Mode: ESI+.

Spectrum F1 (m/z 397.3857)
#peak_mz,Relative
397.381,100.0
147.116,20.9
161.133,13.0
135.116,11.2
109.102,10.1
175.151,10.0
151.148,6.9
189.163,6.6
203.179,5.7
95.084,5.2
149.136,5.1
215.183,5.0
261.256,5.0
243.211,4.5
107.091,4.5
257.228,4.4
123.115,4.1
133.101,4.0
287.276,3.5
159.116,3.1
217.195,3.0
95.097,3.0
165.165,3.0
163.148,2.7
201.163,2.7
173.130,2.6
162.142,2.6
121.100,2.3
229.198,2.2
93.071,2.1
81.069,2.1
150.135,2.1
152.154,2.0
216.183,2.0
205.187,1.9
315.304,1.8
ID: Composition C29H49+; not identified further. (p = 0.99). tR 11.9 min.
Peak formulas, by exact mass: m/z 397.381 precursor; m/z 315.304 C23H39+; m/z 261.256 C19H33+; m/z 257.228 C19H29+; m/z 243.211 C18H27+; m/z 217.195 C16H25+; m/z 203.179 C15H23+; m/z 201.163 C15H21+; m/z 189.163 C14H21+; m/z 173.130 C13H17+; m/z 165.165 C12H21+; m/z 163.148 C12H19+; m/z 161.133 C12H17+; m/z 159.116 C12H15+; m/z 151.148 C11H19+; m/z 147.116 C11H15+; m/z 135.116 C10H15+; m/z 133.101 C10H13+; m/z 123.115 C9H15+; m/z 121.100 C9H13+; m/z 109.102 C8H13+; m/z 95.084 C7H11+; m/z 93.071 C7H9+; m/z 81.069 C6H9+
Ranked candidates for C29H52O2 [M+H-2H2O]+: CCC(CCC(C)C1CCC2C3CCC4CC(O)CCC4(C)C3CC(O)C12C)C(C)C 6%; Stigmastane-3,6-diol, CCC(CCC(C)C1CCC2C3CC(O)C4CC(O)CCC4(C)C3CCC12C)C(C)C 5%; other 89%

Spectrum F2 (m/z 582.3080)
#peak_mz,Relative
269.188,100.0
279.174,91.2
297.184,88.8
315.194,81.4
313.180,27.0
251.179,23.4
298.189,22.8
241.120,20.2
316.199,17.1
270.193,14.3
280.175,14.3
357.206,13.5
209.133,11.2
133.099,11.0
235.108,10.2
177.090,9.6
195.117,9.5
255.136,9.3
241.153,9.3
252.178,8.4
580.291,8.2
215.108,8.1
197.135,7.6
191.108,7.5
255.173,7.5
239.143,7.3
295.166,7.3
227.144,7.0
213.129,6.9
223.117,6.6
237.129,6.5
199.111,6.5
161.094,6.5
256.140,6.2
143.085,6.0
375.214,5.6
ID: Ion C33H44NO8+, likely [M+NH4]+ of C33H40O8; structure open. (p = 0.99). tR 8.3 min.
Peak formulas, by exact mass: m/z 375.214 C22H31O5+; m/z 357.206 C22H29O4+; m/z 315.194 C20H27O3+; m/z 313.180 C20H25O3+; m/z 297.184 C20H25O2+; m/z 279.174 C20H23O+; m/z 269.188 C19H25O+; m/z 256.140 C9H22NO7+; m/z 255.173 C18H23O+; m/z 255.136 C17H19O2+; m/z 252.178 C11H26NO5+; m/z 251.179 C19H23+; m/z 241.120 C16H17O2+; m/z 239.143 C17H19O+; m/z 237.129 C17H17O+; m/z 227.144 C16H19O+; m/z 223.117 C9H19O6+; m/z 215.108 C14H15O2+; m/z 213.129 C15H17O+; m/z 209.133 C16H17+; m/z 199.111 C14H15O+; m/z 195.117 C15H15+; m/z 191.108 C12H15O2+; m/z 177.090 C11H13O2+; m/z 161.094 C11H13O+; m/z 143.085 C11H11+

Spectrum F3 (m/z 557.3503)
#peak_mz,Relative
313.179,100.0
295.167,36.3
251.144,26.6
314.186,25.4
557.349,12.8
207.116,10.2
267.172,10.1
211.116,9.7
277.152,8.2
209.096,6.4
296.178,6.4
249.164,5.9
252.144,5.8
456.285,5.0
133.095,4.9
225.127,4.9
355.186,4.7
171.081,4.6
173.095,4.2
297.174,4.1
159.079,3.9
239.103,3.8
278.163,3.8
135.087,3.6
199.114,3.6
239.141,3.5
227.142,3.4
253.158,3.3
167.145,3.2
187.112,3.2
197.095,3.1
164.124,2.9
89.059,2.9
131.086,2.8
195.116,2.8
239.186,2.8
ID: Composition C33H49O7+; not identified further. (p = 0.92). tR 10.2 min.
Peak formulas, by exact mass: m/z 557.349 precursor; m/z 355.186 C22H27O4+; m/z 313.179 C20H25O3+; m/z 267.172 C19H23O+; m/z 251.144 C18H19O+; m/z 249.164 C19H21+; m/z 225.127 C16H17O+; m/z 211.116 C8H19O6+; m/z 209.096 C15H13O+; m/z 207.116 C16H15+; m/z 173.095 C12H13O+; m/z 171.081 C12H11O+

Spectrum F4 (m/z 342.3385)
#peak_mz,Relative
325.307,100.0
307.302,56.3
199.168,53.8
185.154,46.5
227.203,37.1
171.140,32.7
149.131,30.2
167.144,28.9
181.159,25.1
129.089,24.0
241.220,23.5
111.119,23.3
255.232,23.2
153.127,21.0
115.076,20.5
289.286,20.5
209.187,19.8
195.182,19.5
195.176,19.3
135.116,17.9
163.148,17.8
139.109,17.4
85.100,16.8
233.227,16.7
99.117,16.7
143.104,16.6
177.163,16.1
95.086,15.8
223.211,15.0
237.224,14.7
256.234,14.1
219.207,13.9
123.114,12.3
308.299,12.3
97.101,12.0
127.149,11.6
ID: Composition C21H44NO2+; not identified further. (p = 0.99). tR 12.6 min.
Peak formulas, by exact mass: m/z 325.307 C21H41O2+; m/z 307.302 C21H39O+; m/z 289.286 C21H37+; m/z 255.232 C16H31O2+; m/z 227.203 C14H27O2+; m/z 199.168 C12H23O2+; m/z 185.154 C11H21O2+; m/z 181.159 C12H21O+; m/z 177.163 C13H21+; m/z 167.144 C11H19O+; m/z 163.148 C12H19+; m/z 153.127 C10H17O+; m/z 149.131 C11H17+; m/z 135.116 C10H15+; m/z 129.089 C7H13O2+; m/z 127.149 C9H19+; m/z 115.076 C6H11O2+; m/z 111.119 C8H15+; m/z 99.117 C7H15+; m/z 97.101 C7H13+; m/z 95.086 C7H11+; m/z 85.100 C6H13+
Ranked candidates for C21H40O2 [M+NH4]+: 10-[(1R,2S)-2-octylcyclopropyl]decanoic acid, CCCCCCCCC1CC1CCCCCCCCCC(=O)O 10%; other 90%

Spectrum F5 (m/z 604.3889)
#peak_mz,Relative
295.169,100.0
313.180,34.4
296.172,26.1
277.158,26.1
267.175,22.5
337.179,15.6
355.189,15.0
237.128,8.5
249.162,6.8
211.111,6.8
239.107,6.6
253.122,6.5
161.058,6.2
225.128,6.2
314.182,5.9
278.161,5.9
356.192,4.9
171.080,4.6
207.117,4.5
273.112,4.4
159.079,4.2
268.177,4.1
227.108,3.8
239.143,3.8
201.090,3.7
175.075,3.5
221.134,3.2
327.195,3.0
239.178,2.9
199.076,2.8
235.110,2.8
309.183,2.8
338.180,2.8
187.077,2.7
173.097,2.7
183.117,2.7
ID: Ion C34H54NO8+, likely [M+NH4]+ of C34H50O8; structure open. Likely class: Prenol lipids. (p = 0.99). tR 11.9 min.
Peak formulas, by exact mass: m/z 355.189 C22H27O4+; m/z 313.180 C20H25O3+; m/z 277.158 C20H21O+; m/z 273.112 C16H17O4+; m/z 267.175 C19H23O+; m/z 253.122 C17H17O2+; m/z 249.162 C19H21+; m/z 239.107 C16H15O2+; m/z 237.128 C17H17O+; m/z 225.128 C16H17O+; m/z 211.111 C15H15O+; m/z 207.117 C16H15+; m/z 171.080 C12H11O+; m/z 161.058 C10H9O2+; m/z 159.079 C11H11O+
Ranked candidates for C34H50O8 [M+NH4]+: CCCCCCCCCC(=O)OC1C(C)C2(O)C3C=C(C)C(=O)C3CC(COC(C)=O)=CC2C2C(C)(C)C12OC(C)=O 9%; C=CC(=C)CCC1(C)C(C)CC(OC(=O)CCCCCCCCC)C23C(=CC(=O)CC12)C(OC(C)=O)OC3OC(C)=O 9%; other 82%

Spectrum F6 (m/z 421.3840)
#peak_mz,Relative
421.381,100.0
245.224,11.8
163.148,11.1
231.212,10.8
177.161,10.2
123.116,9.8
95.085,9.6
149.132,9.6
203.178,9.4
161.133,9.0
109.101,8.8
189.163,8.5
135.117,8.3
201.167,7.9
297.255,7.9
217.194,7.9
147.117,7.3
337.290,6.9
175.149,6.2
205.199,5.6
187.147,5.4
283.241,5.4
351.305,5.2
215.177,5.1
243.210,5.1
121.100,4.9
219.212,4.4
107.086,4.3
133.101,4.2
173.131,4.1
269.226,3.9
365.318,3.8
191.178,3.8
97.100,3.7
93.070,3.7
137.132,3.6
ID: Composition C31H49+; not identified further. (p = 0.93). tR 14.1 min.
Peak formulas, by exact mass: m/z 421.381 precursor; m/z 365.318 C27H41+; m/z 351.305 C26H39+; m/z 337.290 C25H37+; m/z 297.255 C22H33+; m/z 283.241 C21H31+; m/z 269.226 C20H29+; m/z 245.224 C18H29+; m/z 243.210 C18H27+; m/z 231.212 C17H27+; m/z 219.212 C16H27+; m/z 217.194 C16H25+; m/z 215.177 C16H23+; m/z 203.178 C15H23+; m/z 191.178 C14H23+; m/z 189.163 C14H21+; m/z 187.147 C14H19+; m/z 175.149 C13H19+; m/z 173.131 C13H17+; m/z 163.148 C12H19+; m/z 161.133 C12H17+; m/z 149.132 C11H17+; m/z 147.117 C11H15+; m/z 137.132 C10H17+; m/z 135.117 C10H15+; m/z 133.101 C10H13+; m/z 123.116 C9H15+; m/z 121.100 C9H13+; m/z 109.101 C8H13+; m/z 107.086 C8H11+; m/z 97.100 C7H13+; m/z 95.085 C7H11+; m/z 93.070 C7H9+

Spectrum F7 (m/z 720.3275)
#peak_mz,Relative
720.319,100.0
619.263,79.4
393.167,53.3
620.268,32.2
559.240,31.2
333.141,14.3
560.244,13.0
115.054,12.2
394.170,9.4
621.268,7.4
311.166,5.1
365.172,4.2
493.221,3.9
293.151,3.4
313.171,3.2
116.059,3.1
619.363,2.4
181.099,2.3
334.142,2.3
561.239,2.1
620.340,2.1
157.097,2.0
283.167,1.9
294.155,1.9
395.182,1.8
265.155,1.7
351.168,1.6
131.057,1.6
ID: Not annotated. tR 9.9 min.

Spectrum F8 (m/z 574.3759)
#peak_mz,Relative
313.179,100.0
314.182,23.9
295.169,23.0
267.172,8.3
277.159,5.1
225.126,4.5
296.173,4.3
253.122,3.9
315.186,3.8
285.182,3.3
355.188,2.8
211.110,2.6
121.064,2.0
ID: Ion C33H52NO7+, likely [M+NH4]+ of C33H48O7; structure open. (p = 0.93). tR 10.1 min.
Peak formulas, by exact mass: m/z 313.179 C20H25O3+; m/z 277.159 C20H21O+; m/z 267.172 C19H23O+; m/z 225.126 C16H17O+

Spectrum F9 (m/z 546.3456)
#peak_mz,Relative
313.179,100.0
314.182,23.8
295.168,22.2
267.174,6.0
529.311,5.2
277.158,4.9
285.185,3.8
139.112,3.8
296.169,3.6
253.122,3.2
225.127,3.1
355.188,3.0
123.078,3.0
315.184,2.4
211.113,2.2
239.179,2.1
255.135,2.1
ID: Ion C31H48NO7+, likely [M+NH4]+ of C31H44O7; structure open. (p = 0.92). tR 8.4 min.
Peak formulas, by exact mass: m/z 529.311 C31H45O7+; m/z 313.179 C20H25O3+; m/z 277.158 C20H21O+; m/z 267.174 C19H23O+

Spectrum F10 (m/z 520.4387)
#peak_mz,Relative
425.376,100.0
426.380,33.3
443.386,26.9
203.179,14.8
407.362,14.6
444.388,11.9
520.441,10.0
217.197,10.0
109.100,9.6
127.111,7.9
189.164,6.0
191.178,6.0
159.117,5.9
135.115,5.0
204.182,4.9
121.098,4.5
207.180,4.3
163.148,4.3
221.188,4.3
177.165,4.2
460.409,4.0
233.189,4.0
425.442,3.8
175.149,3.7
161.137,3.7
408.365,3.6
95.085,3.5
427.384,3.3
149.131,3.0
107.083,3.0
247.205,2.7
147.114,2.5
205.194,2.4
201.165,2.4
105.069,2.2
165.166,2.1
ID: Ion C32H58NO4+, likely [M+NH4]+ of C32H54O4; structure open. Likely class: Prenol lipids. (p = 0.98). tR 10.5 min.
Peak formulas, by exact mass: m/z 520.441 precursor; m/z 460.409 C30H54NO2+; m/z 443.386 C30H51O2+; m/z 425.376 C30H49O+; m/z 407.362 C30H47+; m/z 221.188 C15H25O+; m/z 217.197 C16H25+; m/z 203.179 C15H23+; m/z 191.178 C14H23+; m/z 189.164 C14H21+; m/z 177.165 C13H21+; m/z 163.148 C12H19+; m/z 159.117 C12H15+; m/z 135.115 C10H15+; m/z 127.111 C8H15O+; m/z 109.100 C8H13+

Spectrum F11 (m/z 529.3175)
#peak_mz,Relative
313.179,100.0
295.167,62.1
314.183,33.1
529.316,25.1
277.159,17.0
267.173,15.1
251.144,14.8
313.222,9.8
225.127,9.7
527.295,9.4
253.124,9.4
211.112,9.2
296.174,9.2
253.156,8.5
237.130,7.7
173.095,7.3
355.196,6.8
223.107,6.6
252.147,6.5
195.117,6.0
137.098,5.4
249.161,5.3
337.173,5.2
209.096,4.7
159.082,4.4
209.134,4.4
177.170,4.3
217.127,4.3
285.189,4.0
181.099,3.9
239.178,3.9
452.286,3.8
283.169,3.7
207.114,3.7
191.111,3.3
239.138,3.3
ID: Composition C31H45O7+; not identified further. This ion alone may not settle the call. (p = 0.91). tR 7.9 min.
Peak formulas, by exact mass: m/z 529.316 precursor; m/z 313.179 C20H25O3+; m/z 277.159 C20H21O+; m/z 267.173 C19H23O+; m/z 253.156 C18H21O+; m/z 253.124 C17H17O2+; m/z 251.144 C18H19O+; m/z 249.161 C19H21+; m/z 225.127 C16H17O+; m/z 211.112 C15H15O+; m/z 209.134 C16H17+; m/z 209.096 C15H13O+; m/z 195.117 C15H15+; m/z 173.095 C12H13O+

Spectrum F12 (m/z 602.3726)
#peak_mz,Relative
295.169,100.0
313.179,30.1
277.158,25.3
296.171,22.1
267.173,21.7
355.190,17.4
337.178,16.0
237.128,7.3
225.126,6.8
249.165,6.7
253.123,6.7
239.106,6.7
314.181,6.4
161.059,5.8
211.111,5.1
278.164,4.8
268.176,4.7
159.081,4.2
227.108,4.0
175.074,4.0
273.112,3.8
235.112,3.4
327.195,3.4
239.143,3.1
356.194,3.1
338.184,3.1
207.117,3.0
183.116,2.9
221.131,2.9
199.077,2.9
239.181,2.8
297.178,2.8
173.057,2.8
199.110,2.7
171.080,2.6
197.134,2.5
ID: Ion C34H52NO8+, likely [M+NH4]+ of C34H48O8; structure open. (p = 0.97). tR 10.7 min.
Peak formulas, by exact mass: m/z 355.190 C22H27O4+; m/z 337.178 C22H25O3+; m/z 313.179 C20H25O3+; m/z 277.158 C20H21O+; m/z 267.173 C19H23O+; m/z 253.123 C17H17O2+; m/z 249.165 C19H21+; m/z 239.106 C16H15O2+; m/z 237.128 C17H17O+; m/z 227.108 C15H15O2+; m/z 225.126 C16H17O+; m/z 211.111 C15H15O+; m/z 161.059 C10H9O2+; m/z 159.081 C11H11O+

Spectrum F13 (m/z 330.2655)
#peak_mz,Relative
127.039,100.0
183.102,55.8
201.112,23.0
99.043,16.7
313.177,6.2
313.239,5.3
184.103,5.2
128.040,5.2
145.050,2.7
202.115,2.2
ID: Ion C18H36NO4+, likely [M+NH4]+ of C18H32O4; structure open. (p = 0.94). tR 8.8 min.
Peak formulas, by exact mass: m/z 313.239 C18H33O4+; m/z 201.112 C10H17O4+; m/z 127.039 C6H7O3+; m/z 99.043 C5H7O2+

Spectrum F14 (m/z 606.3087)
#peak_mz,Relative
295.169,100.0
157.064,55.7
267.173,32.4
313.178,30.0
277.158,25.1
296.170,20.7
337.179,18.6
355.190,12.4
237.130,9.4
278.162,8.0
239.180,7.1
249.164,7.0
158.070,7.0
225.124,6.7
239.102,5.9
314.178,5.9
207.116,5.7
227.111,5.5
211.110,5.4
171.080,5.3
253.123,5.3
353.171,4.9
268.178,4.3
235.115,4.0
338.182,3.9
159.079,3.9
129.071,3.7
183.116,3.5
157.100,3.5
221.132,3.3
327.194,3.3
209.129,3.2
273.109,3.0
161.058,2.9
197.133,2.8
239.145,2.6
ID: Ion C35H44NO8+, likely [M+NH4]+ of C35H40O8; structure open. (p = 0.95). tR 7.8 min.
Peak formulas, by exact mass: m/z 355.190 C22H27O4+; m/z 353.171 C22H25O4+; m/z 337.179 C22H25O3+; m/z 313.178 C20H25O3+; m/z 277.158 C20H21O+; m/z 267.173 C19H23O+; m/z 253.123 C17H17O2+; m/z 249.164 C19H21+; m/z 239.180 C18H23+; m/z 235.115 C10H19O6+; m/z 227.111 C8H19O7+; m/z 211.110 C15H15O+; m/z 207.116 C16H15+; m/z 171.080 C12H11O+; m/z 157.064 C11H9O+

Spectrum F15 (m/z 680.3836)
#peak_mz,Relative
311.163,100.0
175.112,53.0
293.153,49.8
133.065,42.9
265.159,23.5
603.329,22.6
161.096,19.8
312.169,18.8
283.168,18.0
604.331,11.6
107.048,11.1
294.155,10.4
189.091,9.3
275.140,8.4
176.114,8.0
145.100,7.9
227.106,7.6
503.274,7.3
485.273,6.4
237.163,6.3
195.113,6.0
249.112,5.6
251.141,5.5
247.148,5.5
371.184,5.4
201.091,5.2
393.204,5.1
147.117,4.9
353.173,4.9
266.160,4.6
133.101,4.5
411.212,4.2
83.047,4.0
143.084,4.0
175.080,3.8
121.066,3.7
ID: Ion C39H54NO9+, likely [M+NH4]+ of C39H50O9; structure open. (p = 0.96). tR 10.4 min.
Peak formulas, by exact mass: m/z 604.331 C36H46NO7+; m/z 603.329 C37H47O7+; m/z 503.274 C32H39O5+; m/z 411.212 C25H31O5+; m/z 393.204 C25H29O4+; m/z 371.184 C22H27O5+; m/z 353.173 C22H25O4+; m/z 311.163 C20H23O3+; m/z 293.153 C20H21O2+; m/z 283.168 C19H23O2+; m/z 275.140 C20H19O+; m/z 265.159 C19H21O+; m/z 251.141 C18H19O+; m/z 249.112 C14H17O4+; m/z 247.148 C19H19+; m/z 237.163 C18H21+; m/z 227.106 C15H15O2+; m/z 201.091 C13H13O2+; m/z 189.091 C12H13O2+; m/z 175.112 C12H15O+; m/z 161.096 C11H13O+; m/z 147.117 C11H15+; m/z 145.100 C11H13+; m/z 133.101 C10H13+; m/z 133.065 C9H9O+; m/z 107.048 C7H7O+

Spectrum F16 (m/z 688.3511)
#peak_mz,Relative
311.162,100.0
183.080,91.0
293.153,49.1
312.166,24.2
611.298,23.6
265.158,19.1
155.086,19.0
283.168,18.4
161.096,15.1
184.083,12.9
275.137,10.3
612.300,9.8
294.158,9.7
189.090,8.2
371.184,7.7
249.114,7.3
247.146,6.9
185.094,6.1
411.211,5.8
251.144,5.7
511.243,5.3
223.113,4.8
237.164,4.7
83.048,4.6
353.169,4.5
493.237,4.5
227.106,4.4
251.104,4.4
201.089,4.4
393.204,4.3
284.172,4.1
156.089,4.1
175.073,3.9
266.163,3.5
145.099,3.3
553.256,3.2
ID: Ion C40H50NO9+, likely [M+NH4]+ of C40H46O9; structure open. Likely class: Prenol lipids. (p = 0.94). tR 8.5 min.
Peak formulas, by exact mass: m/z 611.298 C38H43O7+; m/z 511.243 C33H35O5+; m/z 411.211 C25H31O5+; m/z 393.204 C25H29O4+; m/z 371.184 C22H27O5+; m/z 311.162 C20H23O3+; m/z 293.153 C20H21O2+; m/z 283.168 C19H23O2+; m/z 265.158 C19H21O+; m/z 251.144 C18H19O+; m/z 251.104 C17H15O2+; m/z 249.114 C14H17O4+; m/z 247.146 C19H19+; m/z 237.164 C18H21+; m/z 227.106 C15H15O2+; m/z 223.113 C16H15O+; m/z 201.089 C13H13O2+; m/z 189.090 C12H13O2+; m/z 185.094 C13H13O+; m/z 183.080 C13H11O+; m/z 161.096 C11H13O+; m/z 155.086 C12H11+; m/z 83.048 C5H7O+

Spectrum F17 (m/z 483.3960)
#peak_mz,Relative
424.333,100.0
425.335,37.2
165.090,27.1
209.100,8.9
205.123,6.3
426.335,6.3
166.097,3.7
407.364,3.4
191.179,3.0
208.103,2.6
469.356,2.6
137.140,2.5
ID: Composition C31H51N2O2+; not identified further. This ion alone may not settle the call. (p = 0.95). tR 14.3 min.
Peak formulas, by exact mass: m/z 205.123 C13H17O2+; m/z 165.090 C10H13O2+

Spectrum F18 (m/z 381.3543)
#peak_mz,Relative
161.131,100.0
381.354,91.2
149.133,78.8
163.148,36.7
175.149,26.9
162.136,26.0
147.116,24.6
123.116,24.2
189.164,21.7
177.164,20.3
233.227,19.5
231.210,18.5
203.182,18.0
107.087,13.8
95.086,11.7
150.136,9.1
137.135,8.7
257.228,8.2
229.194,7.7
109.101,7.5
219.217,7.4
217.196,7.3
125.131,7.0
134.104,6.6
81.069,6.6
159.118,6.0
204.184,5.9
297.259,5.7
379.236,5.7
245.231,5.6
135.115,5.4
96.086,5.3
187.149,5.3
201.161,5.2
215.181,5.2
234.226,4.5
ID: Composition C28H45+; not identified further. (p = 1.00). tR 14.2 min.
Peak formulas, by exact mass: m/z 381.354 precursor; m/z 297.259 C22H33+; m/z 257.228 C19H29+; m/z 233.227 C17H29+; m/z 231.210 C17H27+; m/z 229.194 C17H25+; m/z 217.196 C16H25+; m/z 215.181 C16H23+; m/z 201.161 C15H21+; m/z 189.164 C14H21+; m/z 187.149 C14H19+; m/z 177.164 C13H21+; m/z 175.149 C13H19+; m/z 163.148 C12H19+; m/z 161.131 C12H17+; m/z 159.118 C12H15+; m/z 149.133 C11H17+; m/z 147.116 C11H15+; m/z 135.115 C10H15+; m/z 125.131 C9H17+; m/z 123.116 C9H15+; m/z 109.101 C8H13+; m/z 107.087 C8H11+; m/z 95.086 C7H11+; m/z 81.069 C6H9+
Ranked candidates: 24-Methylenecholesterol, C=C(CCC(C)C1CCC2C3CC=C4CC(O)CCC4(C)C3CCC12C)C(C)C as [M+H-H2O]+ 7%; CC(CC1=CCCCC1)C1CCC2C3CC=C4CCCCC4(C)C3CCC12C as [M+H]+ 4%; CC(C=CC(C)C(C)C)=C1CCC2C3CC=C4CCCCC4(C)C3CCC12C as [M+H]+ 3%; CCC(C)(O)CCCC(C)C1CCC2C3CC=C4CC(O)CCC4(C)C3CCC12C as [M+H-2H2O]+ 3%; other 83%

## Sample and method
Source: Euphorbia abdelkuri
Acquired on: Maxis II q-TOF
Preparation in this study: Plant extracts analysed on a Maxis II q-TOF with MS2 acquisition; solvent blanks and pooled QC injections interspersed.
Project: Various plant parts
Repository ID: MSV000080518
